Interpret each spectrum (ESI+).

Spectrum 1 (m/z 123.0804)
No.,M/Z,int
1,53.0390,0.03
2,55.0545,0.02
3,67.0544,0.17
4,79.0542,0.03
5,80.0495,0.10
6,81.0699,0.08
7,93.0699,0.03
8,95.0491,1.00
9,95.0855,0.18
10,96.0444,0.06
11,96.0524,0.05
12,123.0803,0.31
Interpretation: Composition C8H11O+; not identified further. It comes off at 153 s.
Assigned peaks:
  123.0803: C8H11O+ precursor
  95.0855: C7H11+ loss of CO
  95.0491: C6H7O+ loss of C2H4
  81.0699: C6H9+ loss of C2H2O
  67.0544: C5H7+ loss of C3H4O

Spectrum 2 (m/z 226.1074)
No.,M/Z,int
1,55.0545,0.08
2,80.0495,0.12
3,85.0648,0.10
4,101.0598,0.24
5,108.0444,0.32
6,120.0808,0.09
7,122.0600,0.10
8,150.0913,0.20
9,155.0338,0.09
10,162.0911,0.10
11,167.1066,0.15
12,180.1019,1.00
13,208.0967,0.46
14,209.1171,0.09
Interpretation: C11H16NO4+; most likely C11H15NO4 as [M+H]+. No structure assigned. It comes off at 163 s.
Structure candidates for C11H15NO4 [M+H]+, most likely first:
  5-[2-formyl-5-(hydroxymethyl)pyrrol-1-yl]pentanoic acid, O=Cc1ccc(CO)n1CCCCC(=O)O (in silico) (11%)
  other (89%)
Assigned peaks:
  208.0967: C11H14NO3+ loss of H2O
  180.1019: C10H14NO2+ loss of CH2O2
  167.1066: C10H15O2+ loss of CHNO2
  162.0911: C10H12NO+ loss of CH2O2 + H2O
  155.0338: C7H7O4+ loss of C4H9N
  150.0913: C9H12NO+ loss of C2H4O3
  122.0600: C7H8NO+ loss of C4H8O3
  120.0808: C8H10N+ loss of C3H6O4
  108.0444: C6H6NO+ loss of C5H10O3
  101.0598: C5H9O2+ loss of C6H7NO2
  85.0648: C5H9O+ loss of C6H7NO3
  80.0495: C5H6N+ loss of C6H10O4
  55.0545: C4H7+ loss of C7H9NO4

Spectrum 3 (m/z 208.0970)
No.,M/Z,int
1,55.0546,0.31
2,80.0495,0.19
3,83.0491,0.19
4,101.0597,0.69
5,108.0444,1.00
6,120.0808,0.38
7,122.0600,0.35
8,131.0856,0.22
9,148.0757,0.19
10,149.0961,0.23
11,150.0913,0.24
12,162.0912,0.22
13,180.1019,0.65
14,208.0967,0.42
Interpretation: Composition C11H14NO3+; not identified further. It comes off at 163 s.
Assigned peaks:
  208.0967: C11H14NO3+ precursor
  180.1019: C10H14NO2+ loss of CO
  162.0912: C10H12NO+ loss of CH2O2
  150.0913: C9H12NO+ loss of C2H2O2
  149.0961: C10H13O+ loss of CHNO2
  148.0757: C9H10NO+ loss of C2H4O2
  131.0856: C10H11+ loss of CH3NO3
  122.0600: C7H8NO+ loss of C4H6O2
  120.0808: C8H10N+ loss of C3H4O3
  108.0444: C6H6NO+ loss of C5H8O2
  101.0597: C5H9O2+ loss of C6H5NO
  83.0491: C5H7O+ loss of C6H7NO2
  80.0495: C5H6N+ loss of C6H8O3
  55.0546: C4H7+ loss of C7H7NO3

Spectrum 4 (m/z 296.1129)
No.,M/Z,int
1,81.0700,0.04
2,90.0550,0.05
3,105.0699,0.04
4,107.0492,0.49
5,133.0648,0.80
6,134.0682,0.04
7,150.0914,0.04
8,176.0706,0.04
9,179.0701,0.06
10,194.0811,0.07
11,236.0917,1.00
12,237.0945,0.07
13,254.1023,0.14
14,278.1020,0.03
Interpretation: C14H18NO6+; most likely C14H17NO6 as [M+H]+. No structure assigned. It comes off at 164 s.
Assigned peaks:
  254.1023: C12H16NO5+ loss of C2H2O
  236.0917: C12H14NO4+ loss of C2H4O2
  194.0811: C10H12NO3+ loss of C4H6O3
  179.0701: C10H11O3+ loss of C4H7NO3
  150.0914: C9H12NO+ loss of C5H6O5
  133.0648: C9H9O+ loss of C5H9NO5
  107.0492: C7H7O+ loss of C7H11NO5
  90.0550: C3H8NO2+
  81.0700: C6H9+

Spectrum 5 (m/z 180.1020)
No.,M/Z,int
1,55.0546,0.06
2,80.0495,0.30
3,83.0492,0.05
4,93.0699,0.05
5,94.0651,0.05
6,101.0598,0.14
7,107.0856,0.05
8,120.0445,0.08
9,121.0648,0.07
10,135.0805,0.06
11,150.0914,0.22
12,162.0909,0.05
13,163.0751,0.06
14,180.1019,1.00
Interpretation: Composition C10H14NO2+; not identified further. It comes off at 166 s.
Assigned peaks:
  180.1019: C10H14NO2+ precursor
  163.0751: C10H11O2+ loss of NH3
  162.0909: C10H12NO+ loss of H2O
  150.0914: C9H12NO+ loss of CH2O
  135.0805: C9H11O+ loss of CH3NO
  121.0648: C8H9O+ loss of C2H5NO
  120.0445: C7H6NO+ loss of C3H8O
  107.0856: C8H11+ loss of C2H3NO2
  101.0598: C5H9O2+ loss of C5H5N
  94.0651: C6H8N+ loss of C4H6O2
  93.0699: C7H9+ loss of C3H5NO2
  83.0492: C5H7O+ loss of C5H7NO
  80.0495: C5H6N+ loss of C5H8O2
  55.0546: C4H7+ loss of C6H7NO2

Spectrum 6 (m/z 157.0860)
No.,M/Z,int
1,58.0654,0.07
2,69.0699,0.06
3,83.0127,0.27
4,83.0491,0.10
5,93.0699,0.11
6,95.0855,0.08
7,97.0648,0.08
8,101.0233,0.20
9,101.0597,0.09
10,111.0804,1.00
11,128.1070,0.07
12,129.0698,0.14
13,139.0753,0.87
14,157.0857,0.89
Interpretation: Composition C8H13O3+; not identified further. It comes off at 162 s.
Assigned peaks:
  157.0857: C8H13O3+ precursor
  139.0753: C8H11O2+ loss of H2O
  111.0804: C7H11O+ loss of CH2O2
  101.0597: C5H9O2+ loss of C3H4O
  101.0233: C4H5O3+ loss of C4H8
  97.0648: C6H9O+ loss of C2H4O2
  95.0855: C7H11+ loss of CH2O3
  93.0699: C7H9+ loss of CH2O2 + H2O
  83.0491: C5H7O+ loss of C3H6O2
  83.0127: C4H3O2+ loss of C4H10O
  69.0699: C5H9+ loss of C3H4O3

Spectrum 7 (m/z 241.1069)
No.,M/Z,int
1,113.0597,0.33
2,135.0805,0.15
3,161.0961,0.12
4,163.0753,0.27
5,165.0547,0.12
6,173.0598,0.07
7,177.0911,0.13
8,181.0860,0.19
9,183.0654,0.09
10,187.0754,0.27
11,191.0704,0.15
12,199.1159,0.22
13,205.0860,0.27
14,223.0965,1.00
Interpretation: C12H17O5+; most likely C12H16O5 as [M+H]+. No structure assigned. It comes off at 156 s.
Assigned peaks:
  223.0965: C12H15O4+ loss of H2O
  205.0860: C12H13O3+ loss of 2 H2O
  191.0704: C11H11O3+ loss of CH6O2
  187.0754: C12H11O2+ loss of 3 H2O
  183.0654: C9H11O4+ loss of C3H6O
  181.0860: C10H13O3+ loss of C2H4O2
  177.0911: C11H13O2+ loss of CH2O2 + H2O
  173.0598: C11H9O2+ loss of CH8O3
  165.0547: C9H9O3+ loss of C3H8O2
  163.0753: C10H11O2+ loss of C2H6O3
  161.0961: C11H13O+ loss of CH4O4
  135.0805: C9H11O+ loss of C3H6O4
  113.0597: C6H9O2+ loss of C6H8O3

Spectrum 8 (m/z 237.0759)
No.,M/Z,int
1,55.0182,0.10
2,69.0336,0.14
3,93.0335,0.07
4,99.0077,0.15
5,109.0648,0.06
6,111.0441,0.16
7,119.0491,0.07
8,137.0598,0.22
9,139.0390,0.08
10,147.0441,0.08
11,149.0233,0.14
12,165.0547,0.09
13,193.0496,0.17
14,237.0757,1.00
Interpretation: Composition C12H13O5+; not identified further. It comes off at 157 s.
Assigned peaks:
  237.0757: C12H13O5+ precursor
  193.0496: C10H9O4+ loss of C2H4O
  165.0547: C9H9O3+ loss of C3H4O2
  149.0233: C8H5O3+ loss of C4H8O2
  147.0441: C9H7O2+ loss of C3H6O3
  139.0390: C7H7O3+ loss of C5H6O2
  137.0598: C8H9O2+ loss of C4H4O3
  119.0491: C8H7O+ loss of C4H6O4
  111.0441: C6H7O2+ loss of C6H6O3
  109.0648: C7H9O+ loss of C5H4O4
  99.0077: C4H3O3+ loss of C8H10O2
  93.0335: C6H5O+ loss of C6H8O4
  69.0336: C4H5O+ loss of C8H8O4
  55.0182: C3H3O+ loss of C9H10O4

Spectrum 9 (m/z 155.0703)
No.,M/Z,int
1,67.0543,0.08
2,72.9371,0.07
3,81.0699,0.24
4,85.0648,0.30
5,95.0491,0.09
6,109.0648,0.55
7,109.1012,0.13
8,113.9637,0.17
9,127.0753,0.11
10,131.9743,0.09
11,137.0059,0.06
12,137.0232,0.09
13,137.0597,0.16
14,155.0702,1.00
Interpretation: Composition C8H11O3+; not identified further. It comes off at 154 s.
Assigned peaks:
  155.0702: C8H11O3+ precursor
  137.0597: C8H9O2+ loss of H2O
  127.0753: C7H11O2+ loss of CO
  109.0648: C7H9O+ loss of CH2O2
  95.0491: C6H7O+ loss of C2H4O2
  85.0648: C5H9O+ loss of C3H2O2
  81.0699: C6H9+ loss of C2H2O3
  67.0543: C5H7+ loss of C3H4O3

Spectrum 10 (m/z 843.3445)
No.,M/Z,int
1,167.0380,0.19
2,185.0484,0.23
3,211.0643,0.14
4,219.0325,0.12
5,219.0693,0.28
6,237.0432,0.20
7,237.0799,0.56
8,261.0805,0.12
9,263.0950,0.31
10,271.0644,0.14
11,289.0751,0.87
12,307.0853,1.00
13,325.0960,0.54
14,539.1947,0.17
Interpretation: Unknown. It comes off at 168 s.

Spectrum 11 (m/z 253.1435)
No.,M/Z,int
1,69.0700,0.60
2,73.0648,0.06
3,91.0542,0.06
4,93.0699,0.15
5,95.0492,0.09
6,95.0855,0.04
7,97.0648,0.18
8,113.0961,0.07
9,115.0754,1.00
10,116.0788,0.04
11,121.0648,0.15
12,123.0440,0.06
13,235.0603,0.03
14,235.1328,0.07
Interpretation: Composition C14H21O4+; not identified further. It comes off at 168 s.
Assigned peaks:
  235.1328: C14H19O3+ loss of H2O
  123.0440: C7H7O2+ loss of C7H14O2
  121.0648: C8H9O+ loss of C6H12O3
  115.0754: C6H11O2+ loss of C8H10O2
  113.0961: C7H13O+ loss of C7H8O3
  97.0648: C6H9O+ loss of C8H12O3
  95.0492: C6H7O+ loss of C8H14O3
  93.0699: C7H9+ loss of C7H12O4
  91.0542: C7H7+ loss of C7H14O4
  73.0648: C4H9O+ loss of C10H12O3
  69.0700: C5H9+ loss of C9H12O4

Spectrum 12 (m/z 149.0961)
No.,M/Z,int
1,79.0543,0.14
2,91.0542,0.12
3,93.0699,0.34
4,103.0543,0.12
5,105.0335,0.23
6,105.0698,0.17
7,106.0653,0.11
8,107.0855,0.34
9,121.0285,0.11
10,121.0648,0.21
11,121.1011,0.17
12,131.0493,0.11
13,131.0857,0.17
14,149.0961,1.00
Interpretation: Composition C10H13O+; not identified further. It comes off at 163 s.
Assigned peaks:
  149.0961: C10H13O+ precursor
  131.0857: C10H11+ loss of H2O
  121.0648: C8H9O+ loss of C2H4
  107.0855: C8H11+ loss of C2H2O
  105.0698: C8H9+ loss of C2H4O
  105.0335: C7H5O+ loss of C3H8
  103.0543: C8H7+ loss of C2H6O
  93.0699: C7H9+ loss of C3H4O
  91.0542: C7H7+ loss of C3H6O
  79.0543: C6H7+ loss of C4H6O

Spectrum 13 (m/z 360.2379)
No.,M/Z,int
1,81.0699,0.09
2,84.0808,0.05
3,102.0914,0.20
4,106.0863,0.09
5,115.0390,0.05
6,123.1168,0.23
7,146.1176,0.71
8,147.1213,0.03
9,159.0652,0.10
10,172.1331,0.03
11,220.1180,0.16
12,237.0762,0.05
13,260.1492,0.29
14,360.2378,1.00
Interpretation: C18H34NO6+; most likely C18H33NO6 as [M+H]+. No structure assigned. It comes off at 156 s.
Structure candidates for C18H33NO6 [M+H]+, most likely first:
  COC(=O)CCC(=O)OC1CC(C)(C)N(OCC(C)(C)O)C(C)(C)C1 (4%)
  CC(C)(O)CON1C(C)(C)CC(OC(=O)CCCC(=O)O)CC1(C)C (3%)
  CC1(C)CC(O)CC(C)(C)N1CCOCCOC(=O)CCCC(=O)O (in silico) (3%)
  other (90%)
Assigned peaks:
  360.2378: C18H34NO6+ precursor
  260.1492: C12H22NO5+ loss of C6H12O
  220.1180: C9H18NO5+ loss of C9H16O
  172.1331: C9H18NO2+ loss of C9H16O4
  159.0652: C7H11O4+
  146.1176: C7H16NO2+
  123.1168: C9H15+
  115.0390: C5H7O3+
  106.0863: C4H12NO2+
  102.0914: C5H12NO+
  84.0808: C5H10N+
  81.0699: C6H9+

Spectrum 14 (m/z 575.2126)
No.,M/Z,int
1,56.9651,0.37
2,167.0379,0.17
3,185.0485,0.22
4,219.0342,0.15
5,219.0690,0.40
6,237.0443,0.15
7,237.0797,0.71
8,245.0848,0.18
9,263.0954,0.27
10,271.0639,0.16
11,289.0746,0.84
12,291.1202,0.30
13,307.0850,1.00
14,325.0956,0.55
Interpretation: Unassigned. It comes off at 167 s.

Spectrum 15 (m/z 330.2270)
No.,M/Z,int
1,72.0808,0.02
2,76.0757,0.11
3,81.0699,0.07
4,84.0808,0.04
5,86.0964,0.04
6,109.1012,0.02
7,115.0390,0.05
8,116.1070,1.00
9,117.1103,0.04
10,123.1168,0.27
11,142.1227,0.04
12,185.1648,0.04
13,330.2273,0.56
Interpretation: C17H32NO5+; most likely C17H31NO5 as [M+H]+. No structure assigned. It comes off at 161 s.
Structure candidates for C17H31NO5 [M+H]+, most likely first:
  COCCN1C(C)(C)CC(OC(=O)CCCC(=O)O)CC1(C)C (in silico) (9%)
  COCCN1C(C)(C)CC(OC(=O)CCC(=O)OC)CC1(C)C (in silico) (6%)
  other (85%)
Assigned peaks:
  330.2273: C17H32NO5+ precursor
  123.1168: C9H15+
  116.1070: C6H14NO+
  115.0390: C5H7O3+
  86.0964: C5H12N+
  84.0808: C5H10N+
  81.0699: C6H9+
  76.0757: C3H10NO+

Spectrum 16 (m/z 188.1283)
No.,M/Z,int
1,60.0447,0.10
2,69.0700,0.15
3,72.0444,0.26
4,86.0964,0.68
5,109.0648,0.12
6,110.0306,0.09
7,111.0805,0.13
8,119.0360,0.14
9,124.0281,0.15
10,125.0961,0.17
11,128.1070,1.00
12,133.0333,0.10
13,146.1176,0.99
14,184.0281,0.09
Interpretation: C9H18NO3+; most likely C9H17NO3 as [M+H]+. No structure assigned. Likely class: Carboxylic acids and derivatives. It comes off at 157 s.
Structure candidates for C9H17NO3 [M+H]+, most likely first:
  5-acetamidopentyl acetate, CC(=O)NCCCCCOC(C)=O (28%)
  other (72%)
Assigned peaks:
  146.1176: C7H16NO2+ loss of C2H2O
  128.1070: C7H14NO+ loss of C2H4O2
  125.0961: C8H13O+ loss of CH5NO2
  111.0805: C7H11O+ loss of C2H7NO2
  109.0648: C7H9O+ loss of C2H9NO2
  86.0964: C5H12N+ loss of C4H6O3
  72.0444: C3H6NO+ loss of C6H12O2
  69.0700: C5H9+ loss of C4H9NO3
  60.0447: C2H6NO+ loss of C7H12O2

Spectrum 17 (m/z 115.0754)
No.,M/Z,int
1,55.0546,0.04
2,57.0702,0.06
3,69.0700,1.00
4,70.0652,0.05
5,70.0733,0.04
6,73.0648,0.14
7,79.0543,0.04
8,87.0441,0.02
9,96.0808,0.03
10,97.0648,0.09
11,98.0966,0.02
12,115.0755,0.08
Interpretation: C6H11O2+; most likely C6H10O2 as [M+H]+. No structure assigned. Likely class: Lactones. It comes off at 158 s.
Assigned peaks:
  115.0755: C6H11O2+ precursor
  97.0648: C6H9O+ loss of H2O
  79.0543: C6H7+ loss of 2 H2O
  73.0648: C4H9O+ loss of C2H2O
  69.0700: C5H9+ loss of CH2O2
  57.0702: C4H9+ loss of C2H2O2
  55.0546: C4H7+ loss of C2H4O2

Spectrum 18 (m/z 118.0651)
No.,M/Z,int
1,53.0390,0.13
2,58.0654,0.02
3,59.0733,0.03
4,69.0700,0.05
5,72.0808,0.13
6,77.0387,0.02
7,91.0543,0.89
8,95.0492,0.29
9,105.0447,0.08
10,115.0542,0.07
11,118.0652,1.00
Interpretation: Composition C8H8N+; not identified further. It comes off at 168 s.
Assigned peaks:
  118.0652: C8H8N+ precursor
  91.0543: C7H7+ loss of HCN
  53.0390: C4H5+ loss of C4H3N

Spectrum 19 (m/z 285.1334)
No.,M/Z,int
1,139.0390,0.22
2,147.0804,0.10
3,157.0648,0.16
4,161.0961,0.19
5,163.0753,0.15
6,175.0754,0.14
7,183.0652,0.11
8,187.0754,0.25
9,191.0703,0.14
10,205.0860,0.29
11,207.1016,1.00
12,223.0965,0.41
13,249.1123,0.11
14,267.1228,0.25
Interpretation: C14H21O6+; most likely C14H20O6 as [M+H]+. No structure assigned. It comes off at 170 s.
Assigned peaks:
  267.1228: C14H19O5+ loss of H2O
  249.1123: C14H17O4+ loss of 2 H2O
  223.0965: C12H15O4+ loss of C2H6O2
  207.1016: C12H15O3+ loss of C2H6O3
  205.0860: C12H13O3+ loss of C2H8O3
  191.0703: C11H11O3+ loss of C3H10O3
  187.0754: C12H11O2+ loss of C2H10O4
  183.0652: C9H11O4+ loss of C5H10O2
  175.0754: C11H11O2+ loss of C3H10O4
  163.0753: C10H11O2+ loss of C4H10O4
  161.0961: C11H13O+ loss of C3H8O5
  157.0648: C11H9O+ loss of C3H12O5
  147.0804: C10H11O+ loss of C4H10O5
  139.0390: C7H7O3+ loss of C7H14O3

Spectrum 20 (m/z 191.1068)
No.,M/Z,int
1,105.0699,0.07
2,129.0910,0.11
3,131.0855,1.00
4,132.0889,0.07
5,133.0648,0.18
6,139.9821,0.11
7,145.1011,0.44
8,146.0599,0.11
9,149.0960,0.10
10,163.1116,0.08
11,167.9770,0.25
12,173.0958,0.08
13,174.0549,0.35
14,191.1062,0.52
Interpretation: Composition C12H15O2+; not identified further. It comes off at 161 s.
Assigned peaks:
  191.1062: C12H15O2+ precursor
  173.0958: C12H13O+ loss of H2O
  163.1116: C11H15O+ loss of CO
  149.0960: C10H13O+ loss of C2H2O
  145.1011: C11H13+ loss of CH2O2
  133.0648: C9H9O+ loss of C3H6O
  131.0855: C10H11+ loss of C2H4O2
  105.0699: C8H9+ loss of C4H6O2

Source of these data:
Organism or sample type: Alternaria
Instrument: Q Exactive
Sample: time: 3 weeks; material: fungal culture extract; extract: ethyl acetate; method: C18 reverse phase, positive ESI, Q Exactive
Project: Chemical and Genetic Fungal Diversity
Repository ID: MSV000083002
